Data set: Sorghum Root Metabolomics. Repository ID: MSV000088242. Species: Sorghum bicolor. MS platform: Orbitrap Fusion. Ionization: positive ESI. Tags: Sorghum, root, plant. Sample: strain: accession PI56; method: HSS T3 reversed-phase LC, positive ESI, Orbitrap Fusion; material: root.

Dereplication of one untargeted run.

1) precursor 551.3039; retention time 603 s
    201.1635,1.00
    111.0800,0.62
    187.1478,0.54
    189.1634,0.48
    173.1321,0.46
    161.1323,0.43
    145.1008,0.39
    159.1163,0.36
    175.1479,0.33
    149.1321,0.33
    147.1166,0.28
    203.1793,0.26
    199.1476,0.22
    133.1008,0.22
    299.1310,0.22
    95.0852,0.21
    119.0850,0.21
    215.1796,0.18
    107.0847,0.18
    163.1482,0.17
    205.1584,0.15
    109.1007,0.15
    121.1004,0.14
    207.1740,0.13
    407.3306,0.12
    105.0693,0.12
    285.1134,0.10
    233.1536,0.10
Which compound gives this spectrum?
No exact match. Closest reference: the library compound, C=C(C)C1CCC2(C(=O)O)CCC3(C)C(CCC4C5(C)CCC(=O)C(C)(C)C5C(O)CC43C)C12 ([M+H]+ 471.3469), shifted by +79.9568 (+O3S). 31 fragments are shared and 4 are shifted. That gives C30H46O7S ([M+H]+). The link is tentative.
Peak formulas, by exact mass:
95.0852: C7H11+
105.0693: C8H9+
107.0847: C8H11+
109.1007: C8H13+
119.0850: C9H11+
121.1004: C9H13+
133.1008: C10H13+
145.1008: C11H13+
147.1166: C11H15+
149.1321: C11H17+
159.1163: C12H15+
161.1323: C12H17+
163.1482: C12H19+
173.1321: C13H17+
175.1479: C13H19+
187.1478: C14H19+
189.1634: C14H21+
199.1476: C15H19+
201.1635: C15H21+
203.1793: C15H23+
205.1584: C14H21O+
215.1796: C16H23+
299.1310: C15H23O4S+
407.3306: C29H43O+

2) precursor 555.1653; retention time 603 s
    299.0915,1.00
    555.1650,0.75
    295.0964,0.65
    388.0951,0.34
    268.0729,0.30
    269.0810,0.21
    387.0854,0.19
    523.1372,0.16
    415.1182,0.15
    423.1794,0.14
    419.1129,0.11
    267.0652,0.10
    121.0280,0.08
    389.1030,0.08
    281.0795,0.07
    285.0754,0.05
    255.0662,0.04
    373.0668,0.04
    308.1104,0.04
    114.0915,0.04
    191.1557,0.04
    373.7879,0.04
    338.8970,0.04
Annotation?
Level 4: C23H28FN4O9P | [M+H]+.
Peak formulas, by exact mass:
114.0915: C6H12NO+
388.0951: C16H20FNO7P+
523.1372: C22H25FN4O8P+ (CH4O lost)
555.1650: C23H29FN4O9P+ precursor

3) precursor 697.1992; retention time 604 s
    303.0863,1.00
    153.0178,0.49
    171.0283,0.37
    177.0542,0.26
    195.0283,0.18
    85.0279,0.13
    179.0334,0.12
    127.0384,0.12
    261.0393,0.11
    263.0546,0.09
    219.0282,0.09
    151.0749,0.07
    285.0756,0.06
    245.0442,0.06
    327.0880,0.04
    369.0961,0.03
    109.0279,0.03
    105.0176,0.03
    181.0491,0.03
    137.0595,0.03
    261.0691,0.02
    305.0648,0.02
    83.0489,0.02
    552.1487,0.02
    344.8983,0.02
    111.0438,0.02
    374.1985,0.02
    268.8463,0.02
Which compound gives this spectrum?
The ion is C31H37O18+. Likely class: Flavonoids. (p = 0.99).
Peak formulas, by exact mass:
85.0279: C4H5O2+
127.0384: C6H7O3+
151.0749: C9H11O2+
153.0178: C7H5O4+
171.0283: C7H7O5+
177.0542: C10H9O3+
179.0334: C9H7O4+
195.0283: C9H7O5+
219.0282: C11H7O5+
245.0442: C13H9O5+
261.0393: C13H9O6+
263.0546: C13H11O6+
285.0756: C16H13O5+
303.0863: C16H15O6+

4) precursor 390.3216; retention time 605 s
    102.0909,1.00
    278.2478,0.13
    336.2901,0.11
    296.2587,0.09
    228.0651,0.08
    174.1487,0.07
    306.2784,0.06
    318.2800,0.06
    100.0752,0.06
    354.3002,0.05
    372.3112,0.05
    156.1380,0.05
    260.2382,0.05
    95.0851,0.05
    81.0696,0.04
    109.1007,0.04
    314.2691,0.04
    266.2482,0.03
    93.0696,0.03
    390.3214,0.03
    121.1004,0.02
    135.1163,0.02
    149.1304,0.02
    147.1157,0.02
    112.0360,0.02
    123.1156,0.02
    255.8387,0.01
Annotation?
Likely formula C21H43NO5 ([M+H]+, ion C21H44NO5+). (p = 0.82).
Peak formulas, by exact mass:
81.0696: C6H9+
95.0851: C7H11+
100.0752: C5H10NO+
102.0909: C5H12NO+
156.1380: C9H18NO+
174.1487: C9H20NO2+
278.2478: C18H32NO+
306.2784: C20H36NO+ (CH8O4 lost)
354.3002: C21H40NO3+ (2 H2O lost)
390.3214: C21H44NO5+ precursor

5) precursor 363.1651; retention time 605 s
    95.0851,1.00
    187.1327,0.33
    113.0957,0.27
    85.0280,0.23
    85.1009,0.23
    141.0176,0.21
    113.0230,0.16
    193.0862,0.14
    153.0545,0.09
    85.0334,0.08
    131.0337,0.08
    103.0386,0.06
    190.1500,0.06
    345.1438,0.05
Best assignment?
The ion is C16H27O9+. (p = 1.00).
Peak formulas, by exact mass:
85.0280: C4H5O2+
85.1009: C6H13+
95.0851: C7H11+
103.0386: C4H7O3+
113.0230: C5H5O3+
113.0957: C7H13O+
131.0337: C5H7O4+
141.0176: C6H5O4+
153.0545: C8H9O3+
187.1327: C10H19O3+
193.0862: C11H13O3+

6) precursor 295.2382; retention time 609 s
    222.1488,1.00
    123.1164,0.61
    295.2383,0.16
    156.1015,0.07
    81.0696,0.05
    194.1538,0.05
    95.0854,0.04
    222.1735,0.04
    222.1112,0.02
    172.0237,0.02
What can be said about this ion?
Likely formula C17H30N2O2 ([M+H]+, ion C17H31N2O2+). (p = 0.99).
Possible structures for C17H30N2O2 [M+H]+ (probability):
CC1(C)CC(N2C(=O)CC(C(C)(C)C)C2=O)CC(C)(C)N1 0.07
CCC(C)C1CC(=O)N(C2CC(C)(C)NC(C)(C)C2)C1=O 0.05
CCCCC1CC(=O)N(C2CC(C)(C)NC(C)(C)C2)C1=O 0.04
CC(C)CC1CC(=O)N(C2CC(C)(C)NC(C)(C)C2)C1=O 0.03
not listed 0.81
Peak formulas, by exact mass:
81.0696: C6H9+
95.0854: C7H11+
123.1164: C9H15+
156.1015: C8H14NO2+
194.1538: C12H20NO+
222.1488: C13H20NO2+ (C4H11N lost)
295.2383: C17H31N2O2+ precursor

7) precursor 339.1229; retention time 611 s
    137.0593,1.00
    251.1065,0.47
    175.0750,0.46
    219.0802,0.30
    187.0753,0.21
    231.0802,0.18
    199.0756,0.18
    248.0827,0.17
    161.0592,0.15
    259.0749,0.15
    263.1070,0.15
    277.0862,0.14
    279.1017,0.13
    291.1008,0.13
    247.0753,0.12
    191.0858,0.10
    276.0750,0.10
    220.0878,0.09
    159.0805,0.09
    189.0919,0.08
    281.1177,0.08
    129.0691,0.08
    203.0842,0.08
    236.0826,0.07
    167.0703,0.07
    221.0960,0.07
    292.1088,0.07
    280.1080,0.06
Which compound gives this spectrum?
The ion is C20H19O5+. (p = 0.99).
Peak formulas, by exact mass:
129.0691: C10H9+
137.0593: C8H9O2+
159.0805: C11H11O+
161.0592: C10H9O2+
167.0703: C9H11O3+
175.0750: C11H11O2+
187.0753: C12H11O2+
191.0858: C15H11+
199.0756: C13H11O2+
203.0842: C16H11+
219.0802: C16H11O+
221.0960: C16H13O+
231.0802: C17H11O+
247.0753: C17H11O2+ (C3H8O3 lost)
248.0827: C17H12O2+•
251.1065: C17H15O2+ (C3H4O3 lost)
259.0749: C18H11O2+ (C2H8O3 lost)
279.1017: C18H15O3+ (C2H4O2 lost)
291.1008: C19H15O3+ (CH4O2 lost)

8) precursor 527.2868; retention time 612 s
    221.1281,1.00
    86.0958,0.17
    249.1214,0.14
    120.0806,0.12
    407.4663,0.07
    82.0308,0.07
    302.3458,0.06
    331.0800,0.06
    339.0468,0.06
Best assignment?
Likely formula C28H38N4O6 ([M+H]+, ion C28H39N4O6+). Likely class: Polypeptides. (p = 0.98).
Possible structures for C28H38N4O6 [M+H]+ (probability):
CC(C)CC(NC(=O)C(Cc1ccccc1)NC(=O)C(N)C(C)O)C(=O)NC(Cc1ccccc1)C(=O)O (in silico) 0.09
CCC(C)C(NC(=O)C(Cc1ccccc1)NC(=O)C(N)C(C)O)C(=O)NC(Cc1ccccc1)C(=O)O (in silico) 0.08
not listed 0.83
Peak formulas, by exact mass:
86.0958: C5H12N+
120.0806: C8H10N+
221.1281: C12H17N2O2+

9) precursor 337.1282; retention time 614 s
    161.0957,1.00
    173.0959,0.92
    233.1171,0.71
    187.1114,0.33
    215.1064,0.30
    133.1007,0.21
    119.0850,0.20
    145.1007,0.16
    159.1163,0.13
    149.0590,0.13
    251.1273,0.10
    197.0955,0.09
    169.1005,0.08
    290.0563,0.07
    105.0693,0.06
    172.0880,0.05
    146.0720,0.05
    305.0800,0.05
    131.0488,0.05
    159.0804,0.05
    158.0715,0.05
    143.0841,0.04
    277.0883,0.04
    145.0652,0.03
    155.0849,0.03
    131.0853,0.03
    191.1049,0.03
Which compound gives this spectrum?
Likely formula C17H20O7 ([M+H]+, ion C17H21O7+). (p = 0.96).
Peak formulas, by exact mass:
105.0693: C8H9+
119.0850: C9H11+
131.0488: C9H7O+
133.1007: C10H13+
145.1007: C11H13+
149.0590: C9H9O2+
159.0804: C11H11O+
159.1163: C12H15+
161.0957: C11H13O+
169.1005: C13H13+
173.0959: C12H13O+
187.1114: C13H15O+
197.0955: C14H13O+
215.1064: C14H15O2+
233.1171: C14H17O3+
251.1273: C14H19O4+ (C3H2O3 lost)

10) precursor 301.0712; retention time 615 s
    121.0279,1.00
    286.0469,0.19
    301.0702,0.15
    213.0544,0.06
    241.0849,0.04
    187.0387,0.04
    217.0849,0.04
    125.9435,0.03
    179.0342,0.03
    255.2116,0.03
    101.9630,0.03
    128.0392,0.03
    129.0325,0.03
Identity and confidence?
The ion is C16H13O6+. (p = 1.00).
Peak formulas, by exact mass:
121.0279: C7H5O2+
187.0387: C11H7O3+
213.0544: C13H9O3+ (C3H4O3 lost)
217.0849: C13H13O3+ (C3O3 lost)
286.0469: C15H10O6+•
301.0702: C16H13O6+ precursor

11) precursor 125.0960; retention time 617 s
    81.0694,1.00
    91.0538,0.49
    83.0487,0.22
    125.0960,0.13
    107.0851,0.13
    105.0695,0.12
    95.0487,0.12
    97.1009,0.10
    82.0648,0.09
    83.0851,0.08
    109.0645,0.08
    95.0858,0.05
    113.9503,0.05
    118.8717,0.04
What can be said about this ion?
Likely formula C8H12O ([M+H]+, ion C8H13O+). (p = 0.92).
Possible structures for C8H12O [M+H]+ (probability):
3,4-dimethyl-2-methylidenecyclopentan-1-one, C=C1C(=O)CC(C)C1C 0.06
4,4-dimethyl-2-methylidenecyclopentan-1-one, C=C1CC(C)(C)CC1=O 0.04
not listed 0.90
Peak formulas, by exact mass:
81.0694: C6H9+ (C2H4O lost)
83.0487: C5H7O+ (C3H6 lost)
83.0851: C6H11+ (C2H2O lost)
91.0538: C7H7+ (CH6O lost)
95.0487: C6H7O+ (C2H6 lost)
95.0858: C7H11+ (CH2O lost)
97.1009: C7H13+ (CO lost)
107.0851: C8H11+ (H2O lost)
109.0645: C7H9O+ (CH4 lost)
125.0960: C8H13O+ precursor

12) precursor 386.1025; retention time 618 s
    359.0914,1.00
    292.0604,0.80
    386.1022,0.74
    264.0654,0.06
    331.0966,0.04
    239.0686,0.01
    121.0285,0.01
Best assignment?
Formula only (level 4): ion C23H16NO5+; adduct uncertain.
Peak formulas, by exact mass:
264.0654: C16H10NO3+
292.0604: C17H10NO4+ (C6H6O lost)
359.0914: C22H15O5+ (HCN lost)
386.1022: C23H16NO5+ precursor

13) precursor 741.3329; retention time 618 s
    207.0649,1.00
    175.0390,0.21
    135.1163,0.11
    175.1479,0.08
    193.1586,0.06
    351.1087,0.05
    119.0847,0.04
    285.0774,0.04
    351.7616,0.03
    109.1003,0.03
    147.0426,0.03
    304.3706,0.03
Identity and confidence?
The ion is C36H53O16+. (p = 0.99).
Peak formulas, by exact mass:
135.1163: C10H15+
175.0390: C10H7O3+
175.1479: C13H19+
193.1586: C13H21O+
207.0649: C11H11O4+

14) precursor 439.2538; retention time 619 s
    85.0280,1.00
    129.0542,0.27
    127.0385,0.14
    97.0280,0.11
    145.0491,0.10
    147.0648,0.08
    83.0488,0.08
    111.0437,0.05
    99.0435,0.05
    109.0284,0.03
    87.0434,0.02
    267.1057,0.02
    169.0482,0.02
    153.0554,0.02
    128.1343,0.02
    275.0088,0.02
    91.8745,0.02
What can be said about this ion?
Likely formula C20H38O10 ([M+H]+, ion C20H39O10+). (p = 0.97).
Possible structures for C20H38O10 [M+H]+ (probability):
CCCCCCCCOC1OC(CO)C(O)C(O)C1OC1OC(C)C(O)C(O)C1O 0.11
CCCCCCCCOC1OC(CO)C(OC2OC(C)C(O)C(O)C2O)C(O)C1O 0.04
CCCCCCCCOC1OC(COC2OC(C)C(O)C(O)C2O)C(O)C(O)C1O 0.04
CCCCCCCCOC1OC(CO)C(O)C(OC2OC(C)C(O)C(O)C2O)C1O 0.03
not listed 0.78
Peak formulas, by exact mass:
83.0488: C5H7O+
85.0280: C4H5O2+
97.0280: C5H5O2+
99.0435: C5H7O2+
111.0437: C6H7O2+
127.0385: C6H7O3+
129.0542: C6H9O3+
145.0491: C6H9O4+
147.0648: C6H11O4+

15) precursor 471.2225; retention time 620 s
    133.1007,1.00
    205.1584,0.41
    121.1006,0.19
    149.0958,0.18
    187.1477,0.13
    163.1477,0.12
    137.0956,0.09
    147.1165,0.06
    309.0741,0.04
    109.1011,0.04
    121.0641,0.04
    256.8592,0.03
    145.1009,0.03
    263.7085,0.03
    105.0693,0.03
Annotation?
Ion formula probably C23H35O10+. (p = 0.73).
Peak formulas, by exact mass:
109.1011: C8H13+
121.1006: C9H13+
133.1007: C10H13+
137.0956: C9H13O+
147.1165: C11H15+
149.0958: C10H13O+
163.1477: C12H19+
187.1477: C14H19+
205.1584: C14H21O+

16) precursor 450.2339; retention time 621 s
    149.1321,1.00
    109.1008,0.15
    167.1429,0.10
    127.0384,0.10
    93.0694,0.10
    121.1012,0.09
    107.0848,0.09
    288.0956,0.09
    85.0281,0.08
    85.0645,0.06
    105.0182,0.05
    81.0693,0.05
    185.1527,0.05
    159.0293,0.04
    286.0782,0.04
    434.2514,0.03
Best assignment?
Likely formula C20H32O10 ([M+NH4]+, ion C20H36NO10+). (p = 0.98).
Peak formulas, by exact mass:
81.0693: C6H9+
85.0281: C4H5O2+
85.0645: C5H9O+
93.0694: C7H9+
105.0182: C3H5O4+
107.0848: C8H11+
109.1008: C8H13+
121.1012: C9H13+
127.0384: C6H7O3+
149.1321: C11H17+
167.1429: C11H19O+
185.1527: C11H21O2+

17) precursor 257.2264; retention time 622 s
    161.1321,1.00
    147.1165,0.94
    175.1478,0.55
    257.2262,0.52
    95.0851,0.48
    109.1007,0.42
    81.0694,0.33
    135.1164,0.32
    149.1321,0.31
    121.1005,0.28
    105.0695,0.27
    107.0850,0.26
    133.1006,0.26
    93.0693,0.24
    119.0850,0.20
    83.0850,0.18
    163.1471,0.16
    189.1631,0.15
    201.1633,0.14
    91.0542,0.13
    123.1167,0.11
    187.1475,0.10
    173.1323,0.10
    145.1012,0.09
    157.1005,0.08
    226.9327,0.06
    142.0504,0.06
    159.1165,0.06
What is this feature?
The ion is C19H29+. (p = 1.00).
Possible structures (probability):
Androstane-3,17-diol, CC12CCC3C(CCC4CC(O)CCC43C)C1CCC2O as [M+H-2H2O]+ 0.17
CC12CCCC1C1CC=C3CC(O)CCC3(C)C1CC2 as [M+H-H2O]+ 0.09
CC12CCCC=C1CCC1C2CCC2(C)C(O)CCC12 as [M+H-H2O]+ 0.09
not listed 0.65
Peak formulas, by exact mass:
81.0694: C6H9+
83.0850: C6H11+
91.0542: C7H7+
93.0693: C7H9+
95.0851: C7H11+
105.0695: C8H9+
107.0850: C8H11+
109.1007: C8H13+
119.0850: C9H11+
121.1005: C9H13+
123.1167: C9H15+
133.1006: C10H13+
135.1164: C10H15+
145.1012: C11H13+
147.1165: C11H15+
149.1321: C11H17+
157.1005: C12H13+
159.1165: C12H15+ (C7H14 lost)
161.1321: C12H17+ (C7H12 lost)
163.1471: C12H19+ (C7H10 lost)
173.1323: C13H17+ (C6H12 lost)
175.1478: C13H19+ (C6H10 lost)
187.1475: C14H19+ (C5H10 lost)
189.1631: C14H21+ (C5H8 lost)
201.1633: C15H21+ (C4H8 lost)
257.2262: C19H29+ precursor

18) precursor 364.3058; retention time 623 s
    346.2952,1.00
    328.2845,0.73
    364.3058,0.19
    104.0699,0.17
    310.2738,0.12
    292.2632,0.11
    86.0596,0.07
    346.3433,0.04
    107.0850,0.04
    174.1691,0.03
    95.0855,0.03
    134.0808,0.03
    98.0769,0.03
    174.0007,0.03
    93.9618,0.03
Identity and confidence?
Likely formula C19H41NO5 ([M+H]+, ion C19H42NO5+). (p = 0.97).
Possible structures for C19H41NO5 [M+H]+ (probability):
1-amino-11,15-dimethylheptadeca-2,4,5,13,14-pentol, CCC(C)C(O)C(O)CC(C)CCCCCC(O)C(O)CC(O)CN 0.13
not listed 0.87
Peak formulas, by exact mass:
86.0596: C4H8NO+
104.0699: C4H10NO2+
107.0850: C8H11+
292.2632: C19H34NO+ (H8O4 lost)
310.2738: C19H36NO2+ (3 H2O lost)
328.2845: C19H38NO3+ (2 H2O lost)
346.2952: C19H40NO4+ (H2O lost)
364.3058: C19H42NO5+ precursor

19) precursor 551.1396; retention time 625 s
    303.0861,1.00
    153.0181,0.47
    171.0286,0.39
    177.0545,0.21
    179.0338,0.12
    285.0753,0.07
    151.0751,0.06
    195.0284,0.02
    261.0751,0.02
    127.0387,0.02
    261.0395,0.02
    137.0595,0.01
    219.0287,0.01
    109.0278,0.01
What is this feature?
Likely formula C25H26O14 ([M+H]+, ion C25H27O14+). (p = 0.99).
Possible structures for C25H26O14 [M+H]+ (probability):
COc1ccc(C2CC(=O)c3c(O)cc(OC4OC(COC(=O)CC(=O)O)C(O)C(O)C4O)cc3O2)cc1O (in silico) 0.19
not listed 0.81
Peak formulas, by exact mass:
151.0751: C9H11O2+
153.0181: C7H5O4+
171.0286: C7H7O5+
177.0545: C10H9O3+
179.0338: C9H7O4+
285.0753: C16H13O5+
303.0861: C16H15O6+

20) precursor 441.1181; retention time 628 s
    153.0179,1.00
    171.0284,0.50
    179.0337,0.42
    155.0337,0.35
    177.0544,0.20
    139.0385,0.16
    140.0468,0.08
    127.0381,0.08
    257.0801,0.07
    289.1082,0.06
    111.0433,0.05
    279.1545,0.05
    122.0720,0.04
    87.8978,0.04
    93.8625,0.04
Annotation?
Likely formula C23H20O9 ([M+H]+, ion C23H21O9+). (p = 0.87).
Peak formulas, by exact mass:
111.0433: C6H7O2+
127.0381: C6H7O3+
139.0385: C7H7O3+
153.0179: C7H5O4+
155.0337: C7H7O4+
171.0284: C7H7O5+
177.0544: C10H9O3+
179.0337: C9H7O4+
257.0801: C15H13O4+

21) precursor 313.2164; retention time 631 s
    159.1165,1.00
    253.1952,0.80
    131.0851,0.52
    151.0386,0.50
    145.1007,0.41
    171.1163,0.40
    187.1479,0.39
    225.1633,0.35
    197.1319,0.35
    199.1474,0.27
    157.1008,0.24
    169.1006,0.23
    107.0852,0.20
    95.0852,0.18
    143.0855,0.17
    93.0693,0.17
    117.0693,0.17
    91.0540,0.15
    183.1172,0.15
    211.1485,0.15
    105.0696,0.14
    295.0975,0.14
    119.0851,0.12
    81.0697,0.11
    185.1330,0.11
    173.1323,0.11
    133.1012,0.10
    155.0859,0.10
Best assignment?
The ion is C21H29O2+. (p = 1.00).
Peak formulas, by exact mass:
81.0697: C6H9+
91.0540: C7H7+
93.0693: C7H9+
95.0852: C7H11+
105.0696: C8H9+
107.0852: C8H11+
117.0693: C9H9+
119.0851: C9H11+
131.0851: C10H11+
133.1012: C10H13+
143.0855: C11H11+
145.1007: C11H13+
155.0859: C12H11+
157.1008: C12H13+
159.1165: C12H15+
169.1006: C13H13+
171.1163: C13H15+
173.1323: C13H17+
183.1172: C14H15+
187.1479: C14H19+
197.1319: C15H17+
199.1474: C15H19+
211.1485: C16H19+
225.1633: C17H21+ (C4H8O2 lost)
253.1952: C19H25+ (C2H4O2 lost)

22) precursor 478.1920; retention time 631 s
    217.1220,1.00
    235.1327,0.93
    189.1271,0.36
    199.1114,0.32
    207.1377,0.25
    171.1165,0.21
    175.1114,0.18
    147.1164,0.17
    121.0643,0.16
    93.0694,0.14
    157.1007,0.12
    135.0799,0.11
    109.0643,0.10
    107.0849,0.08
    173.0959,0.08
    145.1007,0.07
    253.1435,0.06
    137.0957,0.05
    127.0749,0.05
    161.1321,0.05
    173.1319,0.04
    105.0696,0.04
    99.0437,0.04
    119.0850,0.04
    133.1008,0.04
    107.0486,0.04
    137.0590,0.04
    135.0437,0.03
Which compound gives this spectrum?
Ion formula probably C20H32NO12+. (p = 0.73).
Peak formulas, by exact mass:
93.0694: C7H9+
99.0437: C5H7O2+
105.0696: C8H9+
107.0849: C8H11+
109.0643: C7H9O+
121.0643: C8H9O+
127.0749: C7H11O2+
135.0799: C9H11O+
137.0957: C9H13O+
145.1007: C11H13+
147.1164: C11H15+
157.1007: C12H13+
161.1321: C12H17+
171.1165: C13H15+
173.0959: C12H13O+
173.1319: C13H17+
175.1114: C12H15O+
189.1271: C13H17O+
199.1114: C14H15O+
207.1377: C13H19O2+
217.1220: C14H17O2+
235.1327: C14H19O3+
253.1435: C14H21O4+
